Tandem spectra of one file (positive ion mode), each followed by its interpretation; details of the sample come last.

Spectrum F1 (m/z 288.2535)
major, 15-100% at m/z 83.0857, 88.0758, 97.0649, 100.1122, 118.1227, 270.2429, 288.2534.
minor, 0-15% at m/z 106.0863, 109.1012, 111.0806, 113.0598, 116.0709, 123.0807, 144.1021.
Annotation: The ion is C16H34NO3+. Confidence 0.96. Retention time: 325 s.
Peaks:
83.0857 = C6H11+
88.0758 = C4H10NO+
97.0649 = C6H9O+
100.1122 = C6H14N+
106.0863 = C4H12NO2+
109.1012 = C8H13+
111.0806 = C7H11O+
113.0598 = C6H9O2+
116.0709 = C5H10NO2+
118.1227 = C6H16NO+
144.1021 = C7H14NO2+
270.2429 = C16H32NO2+ (H2O lost)
288.2534 = C16H34NO3+ (precursor)

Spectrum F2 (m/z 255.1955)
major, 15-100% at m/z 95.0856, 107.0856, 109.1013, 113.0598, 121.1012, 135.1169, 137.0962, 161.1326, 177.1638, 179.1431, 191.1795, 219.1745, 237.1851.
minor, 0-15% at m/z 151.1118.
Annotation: The ion is C15H27O3+. Confidence 1.00. Retention time: 332 s.
Peaks:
95.0856 = C7H11+
107.0856 = C8H11+
109.1013 = C8H13+
113.0598 = C6H9O2+
121.1012 = C9H13+
135.1169 = C10H15+
137.0962 = C9H13O+
151.1118 = C10H15O+
161.1326 = C12H17+ (C3H10O3 lost)
177.1638 = C13H21+ (C2H6O3 lost)
179.1431 = C12H19O+ (C3H8O2 lost)
191.1795 = C14H23+ (CH2O2 + H2O lost)
219.1745 = C15H23O+ (2 H2O lost)
237.1851 = C15H25O2+ (H2O lost)

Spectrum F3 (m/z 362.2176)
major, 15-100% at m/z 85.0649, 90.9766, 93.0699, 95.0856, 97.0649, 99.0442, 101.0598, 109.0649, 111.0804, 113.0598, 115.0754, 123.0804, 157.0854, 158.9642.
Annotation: C17H32NO7+; most likely C17H28O7 as [M+NH4]+. No structure assigned. Confidence 0.93. Retention time: 433 s.
Peaks:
85.0649 = C5H9O+
93.0699 = C7H9+
95.0856 = C7H11+
97.0649 = C6H9O+
99.0442 = C5H7O2+
101.0598 = C5H9O2+
109.0649 = C7H9O+
111.0804 = C7H11O+
113.0598 = C6H9O2+
115.0754 = C6H11O2+
157.0854 = C8H13O3+

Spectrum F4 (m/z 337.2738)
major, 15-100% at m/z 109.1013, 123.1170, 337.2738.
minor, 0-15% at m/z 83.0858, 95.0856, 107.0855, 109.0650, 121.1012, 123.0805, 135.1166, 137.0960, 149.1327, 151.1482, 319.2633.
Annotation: The ion is C21H37O3+. Confidence 0.98. Retention time: 365 s.
Peaks:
83.0858 = C6H11+
95.0856 = C7H11+
107.0855 = C8H11+
109.0650 = C7H9O+
109.1013 = C8H13+
121.1012 = C9H13+
123.1170 = C9H15+
135.1166 = C10H15+
137.0960 = C9H13O+
149.1327 = C11H17+
151.1482 = C11H19+
319.2633 = C21H35O2+ (H2O lost)
337.2738 = C21H37O3+ (precursor)

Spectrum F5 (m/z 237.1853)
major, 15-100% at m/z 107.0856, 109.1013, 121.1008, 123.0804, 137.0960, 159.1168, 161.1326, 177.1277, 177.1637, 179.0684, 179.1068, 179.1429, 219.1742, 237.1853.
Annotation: The ion is C15H25O2+. Confidence 1.00. Possibly an in-source product of F2. Retention time: 333 s.
Peaks:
107.0856 = C8H11+
109.1013 = C8H13+
121.1008 = C9H13+
137.0960 = C9H13O+
159.1168 = C12H15+ (C3H10O2 lost)
161.1326 = C12H17+ (C3H8O2 lost)
177.1277 = C12H17O+ (C3H8O lost)
177.1637 = C13H21+ (C2H4O2 lost)
179.1068 = C11H15O2+ (C4H10 lost)
179.1429 = C12H19O+ (C3H6O lost)
219.1742 = C15H23O+ (H2O lost)
237.1853 = C15H25O2+ (precursor)

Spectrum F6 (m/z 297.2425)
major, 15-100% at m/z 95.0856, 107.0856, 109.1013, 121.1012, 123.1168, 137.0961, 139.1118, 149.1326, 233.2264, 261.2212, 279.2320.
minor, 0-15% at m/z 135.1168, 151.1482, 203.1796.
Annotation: The ion is C18H33O3+. Confidence 1.00. Retention time: 353 s.
Peaks:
95.0856 = C7H11+
107.0856 = C8H11+
109.1013 = C8H13+
121.1012 = C9H13+
123.1168 = C9H15+
135.1168 = C10H15+
137.0961 = C9H13O+
139.1118 = C9H15O+
149.1326 = C11H17+
151.1482 = C11H19+
203.1796 = C15H23+ (C3H10O3 lost)
233.2264 = C17H29+ (CH2O2 + H2O lost)
261.2212 = C18H29O+ (2 H2O lost)
279.2320 = C18H31O2+ (H2O lost)

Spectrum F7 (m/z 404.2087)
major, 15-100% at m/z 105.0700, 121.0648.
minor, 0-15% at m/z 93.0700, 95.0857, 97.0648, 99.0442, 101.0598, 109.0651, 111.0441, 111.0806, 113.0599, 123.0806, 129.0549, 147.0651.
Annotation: C22H30NO6+; most likely C22H26O6 as [M+NH4]+. No structure assigned. Confidence 0.91. Retention time: 326 s.
Candidates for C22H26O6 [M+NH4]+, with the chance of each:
Cc1ccc(C2OC3COC(c4ccc(C)cc4)OC3C(C(O)CO)O2)cc1 (0.47)
Cc1ccc(C2OCC(C(O)C(O)C3COC(c4ccc(C)cc4)O3)O2)cc1 (0.09)
Cc1ccccc1C1OC2COC(c3ccccc3C)OC2C(C(O)CO)O1 (0.04)
Cc1ccc(C2OCC(C3OC(c4ccc(C)cc4)OC3C(O)CO)O2)cc1 (0.03)
not listed (0.37)
Peaks:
93.0700 = C7H9+
95.0857 = C7H11+
97.0648 = C6H9O+
99.0442 = C5H7O2+
101.0598 = C5H9O2+
105.0700 = C8H9+
109.0651 = C7H9O+
111.0441 = C6H7O2+
111.0806 = C7H11O+
113.0599 = C6H9O2+
121.0648 = C8H9O+
129.0549 = C6H9O3+
147.0651 = C6H11O4+

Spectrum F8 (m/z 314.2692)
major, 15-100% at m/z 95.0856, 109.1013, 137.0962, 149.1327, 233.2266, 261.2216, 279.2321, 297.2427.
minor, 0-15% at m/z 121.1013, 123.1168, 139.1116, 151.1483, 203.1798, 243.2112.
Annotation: The ion is C18H36NO3+. Confidence 1.00. Retention time: 353 s.
Peaks:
95.0856 = C7H11+
109.1013 = C8H13+
121.1013 = C9H13+
123.1168 = C9H15+
137.0962 = C9H13O+
139.1116 = C9H15O+
149.1327 = C11H17+
151.1483 = C11H19+
203.1798 = C15H23+
233.2266 = C17H29+ (CH7NO3 lost)
243.2112 = C18H27+ (H9NO3 lost)
261.2216 = C18H29O+ (2 H2O + NH3 lost)
279.2321 = C18H31O2+ (H2O + NH3 lost)
297.2427 = C18H33O3+ (NH3 lost)

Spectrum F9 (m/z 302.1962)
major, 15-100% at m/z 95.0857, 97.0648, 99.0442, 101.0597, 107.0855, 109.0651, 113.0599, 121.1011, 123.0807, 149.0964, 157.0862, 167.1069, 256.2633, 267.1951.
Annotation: The ion is C15H28NO5+. Confidence 0.97. Retention time: 326 s.
Peaks:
95.0857 = C7H11+
97.0648 = C6H9O+
99.0442 = C5H7O2+
101.0597 = C5H9O2+
107.0855 = C8H11+
109.0651 = C7H9O+
113.0599 = C6H9O2+
121.1011 = C9H13+
149.0964 = C10H13O+
157.0862 = C8H13O3+
167.1069 = C10H15O2+

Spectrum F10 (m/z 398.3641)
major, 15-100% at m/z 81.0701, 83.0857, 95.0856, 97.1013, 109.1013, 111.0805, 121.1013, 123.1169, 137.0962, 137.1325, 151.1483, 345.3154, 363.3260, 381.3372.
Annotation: C24H48NO3+; most likely C24H44O3 as [M+NH4]+. No structure assigned. Confidence 0.96. Retention time: 384 s.
Peaks:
81.0701 = C6H9+
83.0857 = C6H11+
95.0856 = C7H11+
97.1013 = C7H13+
109.1013 = C8H13+
111.0805 = C7H11O+
121.1013 = C9H13+
123.1169 = C9H15+
137.0962 = C9H13O+
137.1325 = C10H17+
151.1483 = C11H19+
345.3154 = C24H41O+ (2 H2O + NH3 lost)
363.3260 = C24H43O2+ (H2O + NH3 lost)
381.3372 = C24H45O3+ (NH3 lost)

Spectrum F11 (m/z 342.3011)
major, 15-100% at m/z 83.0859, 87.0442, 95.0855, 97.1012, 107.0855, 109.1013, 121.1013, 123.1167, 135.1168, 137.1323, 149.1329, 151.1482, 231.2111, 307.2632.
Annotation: C20H40NO3+; most likely C20H36O3 as [M+NH4]+. No structure assigned. Confidence 0.88. Retention time: 363 s.
Peaks:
83.0859 = C6H11+
87.0442 = C4H7O2+
95.0855 = C7H11+
97.1012 = C7H13+
107.0855 = C8H11+
109.1013 = C8H13+
121.1013 = C9H13+
123.1167 = C9H15+
135.1168 = C10H15+
137.1323 = C10H17+
149.1329 = C11H17+
151.1482 = C11H19+
231.2111 = C17H27+
307.2632 = C20H35O2+ (H2O + NH3 lost)

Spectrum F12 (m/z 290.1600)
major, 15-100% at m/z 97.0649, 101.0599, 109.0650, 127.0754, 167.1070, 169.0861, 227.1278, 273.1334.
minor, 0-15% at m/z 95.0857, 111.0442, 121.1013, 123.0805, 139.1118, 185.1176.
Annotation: The ion is C13H24NO6+. Confidence 0.99. Retention time: 386 s.
Peaks:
95.0857 = C7H11+
97.0649 = C6H9O+
101.0599 = C5H9O2+
109.0650 = C7H9O+
111.0442 = C6H7O2+
121.1013 = C9H13+
127.0754 = C7H11O2+
139.1118 = C9H15O+
167.1070 = C10H15O2+
169.0861 = C9H13O3+
185.1176 = C10H17O3+
227.1278 = C12H19O4+ (CH5NO2 lost)
273.1334 = C13H21O6+ (NH3 lost)

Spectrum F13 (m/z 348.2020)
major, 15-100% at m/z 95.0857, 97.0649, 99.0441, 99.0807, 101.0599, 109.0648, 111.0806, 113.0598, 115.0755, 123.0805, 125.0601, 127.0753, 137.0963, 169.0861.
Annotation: C16H30NO7+; most likely C16H26O7 as [M+NH4]+. No structure assigned. Confidence 0.95. Retention time: 381 s.
Peaks:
95.0857 = C7H11+
97.0649 = C6H9O+
99.0441 = C5H7O2+
99.0807 = C6H11O+
101.0599 = C5H9O2+
109.0648 = C7H9O+
111.0806 = C7H11O+
113.0598 = C6H9O2+
115.0755 = C6H11O2+
125.0601 = C7H9O2+
127.0753 = C7H11O2+
137.0963 = C9H13O+
169.0861 = C9H13O3+

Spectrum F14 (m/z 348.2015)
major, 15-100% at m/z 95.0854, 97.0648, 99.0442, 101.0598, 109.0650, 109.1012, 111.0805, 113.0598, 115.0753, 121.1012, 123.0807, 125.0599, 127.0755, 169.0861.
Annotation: C16H30NO7+; most likely C16H26O7 as [M+NH4]+. No structure assigned. Confidence 0.90. Retention time: 427 s.
Peaks:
95.0854 = C7H11+
97.0648 = C6H9O+
99.0442 = C5H7O2+
101.0598 = C5H9O2+
109.0650 = C7H9O+
109.1012 = C8H13+
111.0805 = C7H11O+
113.0598 = C6H9O2+
115.0753 = C6H11O2+
121.1012 = C9H13+
125.0599 = C7H9O2+
127.0755 = C7H11O2+
169.0861 = C9H13O3+

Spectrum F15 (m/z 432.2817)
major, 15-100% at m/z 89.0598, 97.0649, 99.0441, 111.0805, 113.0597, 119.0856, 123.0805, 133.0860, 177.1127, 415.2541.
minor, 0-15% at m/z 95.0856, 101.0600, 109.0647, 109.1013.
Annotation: Ion C19H38N5O6+; neutral C19H37N5O6, RDBE 4; structure open. Retention time: 375 s.
Peaks:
89.0598 = C4H9O2+
95.0856 = C7H11+
97.0649 = C6H9O+
99.0441 = C5H7O2+
101.0600 = C5H9O2+
109.0647 = C7H9O+
109.1013 = C8H13+
111.0805 = C7H11O+
113.0597 = C6H9O2+
119.0856 = C9H11+
133.0860 = C6H13O3+
415.2541 = C19H35N4O6+ (NH3 lost)

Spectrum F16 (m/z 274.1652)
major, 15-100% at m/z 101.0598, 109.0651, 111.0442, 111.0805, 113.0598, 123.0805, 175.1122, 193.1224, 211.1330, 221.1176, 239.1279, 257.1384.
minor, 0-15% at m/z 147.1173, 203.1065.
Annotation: The ion is C13H24NO5+. Confidence 1.00. Retention time: 380 s.
Peaks:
101.0598 = C5H9O2+
109.0651 = C7H9O+
111.0442 = C6H7O2+
111.0805 = C7H11O+
113.0598 = C6H9O2+
147.1173 = C11H15+
175.1122 = C12H15O+ (CH9NO4 lost)
193.1224 = C12H17O2+ (CH7NO3 lost)
203.1065 = C13H15O2+ (H9NO3 lost)
211.1330 = C12H19O3+ (CH5NO2 lost)
221.1176 = C13H17O3+ (2 H2O + NH3 lost)
239.1279 = C13H19O4+ (H2O + NH3 lost)
257.1384 = C13H21O5+ (NH3 lost)

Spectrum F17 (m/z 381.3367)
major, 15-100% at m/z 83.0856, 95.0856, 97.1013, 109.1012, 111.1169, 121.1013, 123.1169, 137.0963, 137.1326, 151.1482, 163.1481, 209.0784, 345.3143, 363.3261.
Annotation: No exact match. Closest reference: FA 22:1 ([M+H]+ 339.3258), shifted by +42.0106 (+C2H2O). Formula C24H44O3, [M+H]+. Treat the relationship as a lead only. Retention time: 383 s.
Peaks:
83.0856 = C6H11+
95.0856 = C7H11+
97.1013 = C7H13+
109.1012 = C8H13+
111.1169 = C8H15+
121.1013 = C9H13+
123.1169 = C9H15+
137.0963 = C9H13O+
137.1326 = C10H17+
151.1482 = C11H19+
163.1481 = C12H19+
345.3143 = C24H41O+ (2 H2O lost)
363.3261 = C24H43O2+ (H2O lost)

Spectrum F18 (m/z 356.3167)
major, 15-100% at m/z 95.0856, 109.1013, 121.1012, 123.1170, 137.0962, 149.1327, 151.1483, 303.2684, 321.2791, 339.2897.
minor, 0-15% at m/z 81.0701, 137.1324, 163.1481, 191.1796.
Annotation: C21H42NO3+; most likely C21H38O3 as [M+NH4]+. No structure assigned. Confidence 0.98. Retention time: 369 s.
Peaks:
81.0701 = C6H9+
95.0856 = C7H11+
109.1013 = C8H13+
121.1012 = C9H13+
123.1170 = C9H15+
137.0962 = C9H13O+
137.1324 = C10H17+
149.1327 = C11H17+
151.1483 = C11H19+
163.1481 = C12H19+
191.1796 = C14H23+
303.2684 = C21H35O+ (2 H2O + NH3 lost)
321.2791 = C21H37O2+ (H2O + NH3 lost)
339.2897 = C21H39O3+ (NH3 lost)

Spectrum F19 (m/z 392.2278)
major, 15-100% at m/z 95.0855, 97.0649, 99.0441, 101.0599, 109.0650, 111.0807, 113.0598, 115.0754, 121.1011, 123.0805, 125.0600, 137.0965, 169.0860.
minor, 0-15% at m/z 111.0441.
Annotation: C18H34NO8+; most likely C18H30O8 as [M+NH4]+. No structure assigned. Confidence 0.94. Retention time: 412 s.
Candidates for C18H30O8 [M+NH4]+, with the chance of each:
CC(OCC1CO1)C(OCC1CO1)C(OCC1CO1)C(C)OCC1CO1 (0.07)
C(OCC(COCC1CO1)C(COCC1CO1)COCC1CO1)C1CO1 (0.04)
not listed (0.89)
Peaks:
95.0855 = C7H11+
97.0649 = C6H9O+
99.0441 = C5H7O2+
101.0599 = C5H9O2+
109.0650 = C7H9O+
111.0441 = C6H7O2+
111.0807 = C7H11O+
113.0598 = C6H9O2+
115.0754 = C6H11O2+
121.1011 = C9H13+
125.0600 = C7H9O2+
137.0965 = C9H13O+
169.0860 = C9H13O3+

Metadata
Acquired on: Q Exactive
Run type: blank
Study: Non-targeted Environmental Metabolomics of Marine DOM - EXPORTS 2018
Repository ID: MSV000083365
